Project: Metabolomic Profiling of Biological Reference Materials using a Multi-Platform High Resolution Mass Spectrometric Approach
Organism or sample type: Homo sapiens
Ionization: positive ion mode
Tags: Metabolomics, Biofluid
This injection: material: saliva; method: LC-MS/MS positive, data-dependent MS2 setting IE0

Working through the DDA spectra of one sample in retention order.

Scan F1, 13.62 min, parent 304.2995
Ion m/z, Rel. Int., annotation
58.0653, 4, C3H8N+
91.0540, 14, C7H7+
92.0789, 1, 
136.1121, 1, C9H14N+
212.2371, 12, C14H30N+ (loss of C7H8)
304.2993, 100, C21H38N+ (precursor)
ID: Ion formula C21H38N+; adduct and structure open.

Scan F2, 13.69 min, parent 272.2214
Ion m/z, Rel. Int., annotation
60.9670, 14, 
92.0787, 33, 
104.0707, 27, C4H10NO2+
175.0155, 18, 
201.0557, 16, 
226.2520, 17, 
254.2114, 100, C15H28NO2+ (loss of H2O)
ID: Ion formula C15H30NO3+; adduct and structure open.

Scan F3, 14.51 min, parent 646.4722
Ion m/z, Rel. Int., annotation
57.0701, 9, C4H9+
71.0855, 25, C5H11+
73.0648, 8, C4H9O+
85.1011, 17, C6H13+
87.0439, 7, C4H7O2+
89.0595, 100, C4H9O2+
92.0814, 3, 
117.0907, 8, C6H13O2+
127.1478, 7, C9H19+
133.0858, 63, C6H13O3+
171.1744, 6, 
177.1119, 22, C8H17O4+
184.0731, 7, 
215.2005, 7, C13H27O2+
221.1380, 4, C10H21O5+
259.2260, 5, C15H31O3+
629.4441, 6, C31H65O12+ (loss of NH3)
646.4738, 3, C31H68NO12+ (precursor)
ID: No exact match. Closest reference: Polidocanol, CCCCCCCCCCCCOCCOCCOCCOCCOCCOCCOCCOCCOCCO ([M+NH4]+ 600.4681), shifted by +46.0055 (+CH2O2). So [M+NH4]+ of C31H64O12. The link is tentative.

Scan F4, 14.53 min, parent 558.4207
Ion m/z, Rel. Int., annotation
57.0702, 12, C4H9+
71.0855, 29, C5H11+
73.0647, 8, C4H9O+
85.1011, 20, C6H13+
87.0439, 5, C4H7O2+
89.0596, 100, C4H9O2+
107.0703, 4, C4H11O3+
117.0909, 7, C6H13O2+
127.1480, 6, C9H19+
133.0858, 68, C6H13O3+
171.1740, 6, C11H23O+
177.1120, 25, C8H17O4+
184.0728, 3, 
215.1999, 12, C13H27O2+
221.1384, 5, C10H21O5+
259.2264, 8, C15H31O3+
415.2541, 4, C18H39O10+
541.3955, 9, C27H57O10+ (loss of NH3)
ID: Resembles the [M+NH4]+ spectrum of Polidocanol (CCCCCCCCCCCCOCCOCCOCCOCCOCCOCCOCCOCCOCCO, m/z 600.4681); the precursor differs by -C3H6. So [M+NH4]+ of C27H56O10. Likely change: C3H6 fewer (shorter chain).

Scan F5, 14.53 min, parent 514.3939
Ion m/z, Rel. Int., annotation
57.0701, 13, C4H9+
71.0855, 28, C5H11+
73.0647, 7, C4H9O+
85.1011, 21, C6H13+
87.0439, 4, C4H7O2+
89.0596, 100, C4H9O2+
117.0908, 6, C6H13O2+
127.1480, 7, C9H19+
133.0858, 72, C6H13O3+
171.1741, 7, C11H23O+
177.1120, 24, C8H17O4+
215.2003, 12, C13H27O2+
221.1387, 4, C10H21O5+
259.2264, 6, C15H31O3+
283.1753, 3, 
371.2271, 8, C16H35O9+
497.3680, 16, C25H53O9+ (loss of NH3)
514.3942, 3, C25H56NO9+ (precursor)
ID: Ion C25H56NO9+, likely [M+NH4]+ of C25H52O9; structure open.
Chance of each structure for C25H52O9 [M+NH4]+: 46% CCCCCCCCCOCCOCCOCCOCCOCCOCCOCCOCCO | 3% CC(C)CCCCCCOCCOCCOCCOCCOCCOCCOCCOCCO (in silico) | 51% something else

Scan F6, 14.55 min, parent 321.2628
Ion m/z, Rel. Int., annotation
57.0702, 16, C4H9+
69.0699, 3, 
71.0855, 34, C5H11+
73.0649, 4, 
85.1011, 21, C6H13+
89.0596, 100, 
107.0704, 9, C4H11O3+
127.1478, 3, 
133.0858, 36, 
151.0962, 9, C6H15O4+
177.1116, 6, 
195.1225, 23, C8H19O5+
215.2001, 2, 
321.2643, 7, C17H37O5+ (precursor)
ID: Ion C17H37O5+, likely [M+H]+ of C17H36O5; structure open. Class: Organooxygen compounds.
Chance of each structure for C17H36O5 [M+H]+: 30% 2-[2-[2-(2-nonoxyethoxy)ethoxy]ethoxy]ethanol, CCCCCCCCCOCCOCCOCCOCCO | 4% 2-[2-[2-[2-(7-methyloctoxy)ethoxy]ethoxy]ethoxy]ethanol, CC(C)CCCCCCOCCOCCOCCOCCO | 66% something else

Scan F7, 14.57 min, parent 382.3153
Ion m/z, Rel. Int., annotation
57.0702, 11, C4H9+
71.0855, 29, C5H11+
73.0648, 4, C4H9O+
85.1011, 18, C6H13+
89.0596, 100, C4H9O2+
92.0806, 5, 
107.0703, 3, 
127.1480, 5, C9H19+
133.0859, 63, C6H13O3+
151.0964, 6, C6H15O4+
171.1744, 6, C11H23O+
177.1116, 20, C8H17O4+
184.0737, 3, 
195.1222, 4, 
215.2011, 7, 
239.1484, 33, C10H23O6+
259.2269, 3, 
365.2892, 44, C19H41O6+ (loss of NH3)
ID: Ion C19H44NO6+, likely [M+NH4]+ of C19H40O6; structure open.
Chance of each structure for C19H40O6 [M+NH4]+: 30% 3,6,9,12,15-Pentaoxatetracosan-1-ol, CCCCCCCCCOCCOCCOCCOCCOCCO | 5% CC(C)CCCCCCOCCOCCOCCOCCOCCO | 3% CCCCCC(C)CCOCCOCCOCCOCCOCCO | 62% something else

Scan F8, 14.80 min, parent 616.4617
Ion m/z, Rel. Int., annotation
57.0702, 15, C4H9+
71.0856, 20, C5H11+
73.0647, 9, C4H9O+
85.1011, 25, C6H13+
87.0438, 7, C4H7O2+
89.0596, 100, C4H9O2+
99.1168, 3, C7H15+
117.0910, 8, C6H13O2+
133.0858, 68, C6H13O3+
141.1640, 6, 
177.1120, 22, C8H17O4+
185.1903, 6, C12H25O+
221.1381, 5, C10H21O5+
229.2159, 9, C14H29O2+
273.2423, 5, C16H33O3+
459.2794, 3, 
599.4357, 5, C30H63O11+ (loss of NH3)
616.4670, 4, C30H66NO11+ (precursor)
ID: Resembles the [M+NH4]+ spectrum of Polidocanol (CCCCCCCCCCCCOCCOCCOCCOCCOCCOCCOCCOCCOCCO, m/z 600.4681); the precursor differs by +O. Ion C30H66NO11+, neutral C30H62O11. Most simply an extra oxygen (hydroxylated or oxidized form), position undetermined. The scaffold is a hypothesis.

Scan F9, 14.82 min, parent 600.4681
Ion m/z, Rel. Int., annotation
57.0701, 14, C4H9+
71.0855, 20, C5H11+
73.0648, 7, C4H9O+
85.1011, 22, C6H13+
87.0440, 5, C4H7O2+
89.0596, 100, C4H9O2+
117.0909, 6, C6H13O2+
133.0858, 72, C6H13O3+
141.1636, 4, C10H21+
177.1121, 29, C8H17O4+
185.1895, 6, C12H25O+
221.1379, 5, C10H21O5+
229.2154, 10, C14H29O2+
264.2683, 7, C18H34N+
273.2426, 8, C16H33O3+
415.2530, 7, C18H39O10+
555.4100, 18, C28H59O10+ (loss of C2H7N)
600.4650, 44, C30H66NO10+ (precursor)
ID: Ion formula C30H66NO10+; adduct and structure open. Class: Organooxygen compounds.

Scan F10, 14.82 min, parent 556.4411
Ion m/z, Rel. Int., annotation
57.0702, 16, C4H9+
71.0855, 21, C5H11+
73.0647, 5, C4H9O+
85.1011, 23, C6H13+
87.0440, 7, C4H7O2+
89.0596, 100, C4H9O2+
99.1167, 5, C7H15+
117.0910, 8, C6H13O2+
133.0858, 79, C6H13O3+
141.1636, 8, C10H21+
177.1120, 31, C8H17O4+
185.1896, 6, C12H25O+
221.1379, 5, C10H21O5+
229.2162, 15, C14H29O2+
273.2423, 6, C16H33O3+
371.2269, 14, C16H35O9+
511.3831, 27, C26H55O9+ (loss of C2H7N)
556.4417, 52, C28H62NO9+ (precursor)
ID: Ion formula C28H62NO9+; adduct and structure open. Class: Organooxygen compounds.

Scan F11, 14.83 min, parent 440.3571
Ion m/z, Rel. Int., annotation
57.0701, 12, C4H9+
71.0855, 22, C5H11+
73.0647, 4, 
85.1010, 22, C6H13+
89.0596, 100, C4H9O2+
99.1169, 5, C7H15+
117.0910, 4, 
133.0858, 63, C6H13O3+
141.1638, 4, C10H21+
177.1120, 22, C8H17O4+
184.0730, 3, 
185.1898, 4, C12H25O+
195.1234, 4, 
229.2160, 10, C14H29O2+
239.1483, 3, 
273.2414, 3, 
283.1748, 19, C12H27O7+
423.3304, 24, C22H47O7+ (loss of NH3)
ID: Ion C22H50NO7+, likely [M+NH4]+ of C22H46O7; structure open. Class: Organooxygen compounds.
Chance of each structure for C22H46O7 [M+NH4]+: 45% CCCCCCCCCCOCCOCCOCCOCCOCCOCCO | 6% CC(C)CCCCCCCOCCOCCOCCOCCOCCOCCO | 49% something else

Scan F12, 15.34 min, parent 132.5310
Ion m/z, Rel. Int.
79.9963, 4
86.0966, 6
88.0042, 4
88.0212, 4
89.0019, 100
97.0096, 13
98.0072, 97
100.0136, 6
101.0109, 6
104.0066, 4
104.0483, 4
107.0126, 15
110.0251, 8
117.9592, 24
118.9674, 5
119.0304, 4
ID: Unassigned.

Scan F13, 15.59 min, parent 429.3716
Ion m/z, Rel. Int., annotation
57.0702, 10, C4H9+
71.0855, 11, C5H11+
83.0855, 3, 
85.1011, 8, C6H13+
95.0855, 4, 
97.1011, 4, 
149.0963, 9, C10H13O+
163.1117, 22, C11H15O+
165.0909, 100, C10H13O2+
175.1114, 5, C12H15O+
177.0910, 7, C11H13O2+
184.0733, 10, 
191.1065, 11, C12H15O2+
205.1220, 13, C13H17O2+
219.1380, 10, C14H19O2+
233.1533, 4, C15H21O2+
303.2314, 4, 
429.3719, 61, C29H49O2+ (precursor)
ID: Ion formula C29H49O2+; adduct and structure open. Class: Prenol lipids.

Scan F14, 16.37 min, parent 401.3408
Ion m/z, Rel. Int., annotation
57.0702, 14, C4H9+
71.0855, 18, C5H11+
83.0854, 13, C6H11+
95.0854, 21, C7H11+
97.1012, 13, C7H13+
109.1011, 14, C8H13+
159.1168, 15, C12H15+
175.1114, 23, C12H15O+
184.0734, 22, 
203.1429, 13, C14H19O+
217.1592, 16, C15H21O+
229.1586, 15, C16H21O+
257.1897, 17, C18H25O+
271.2058, 14, C19H27O+
329.2833, 24, C23H37O+ (loss of C4H8O)
365.3197, 22, C27H41+ (loss of 2 H2O)
383.3301, 100, C27H43O+ (loss of H2O)
401.3405, 78, C27H45O2+ (precursor)
ID: Ion formula C27H45O2+; adduct and structure open. Class: Steroids and steroid derivatives.

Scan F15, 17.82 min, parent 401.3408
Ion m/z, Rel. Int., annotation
57.0701, 10, C4H9+
69.0697, 7, C5H9+
81.0699, 9, C6H9+
95.0855, 21, C7H11+
97.1010, 8, C7H13+
109.1012, 9, C8H13+
111.1168, 9, C8H15+
135.1171, 8, C10H15+
149.1323, 8, C11H17+
161.1328, 11, C12H17+
184.0734, 10, 
219.2097, 9, C16H27+
247.1680, 9, C16H23O2+
289.2170, 9, 
355.3336, 8, 
365.3195, 11, C27H41+ (loss of 2 H2O)
383.3304, 49, C27H43O+ (loss of H2O)
401.3402, 100, C27H45O2+ (precursor)
ID: Ion formula C27H45O2+; adduct and structure open.

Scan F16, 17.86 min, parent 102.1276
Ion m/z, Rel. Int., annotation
58.0653, 7, C3H8N+ (loss of C3H8)
59.0731, 2, 
61.0398, 2, 
72.0808, 2, C4H10N+ (loss of C2H6)
74.0601, 1, 
74.0964, 13, C4H12N+ (loss of C2H4)
92.0787, 1, 
102.1276, 100, C6H16N+ (precursor)
ID: Ion formula C6H16N+; adduct and structure open.
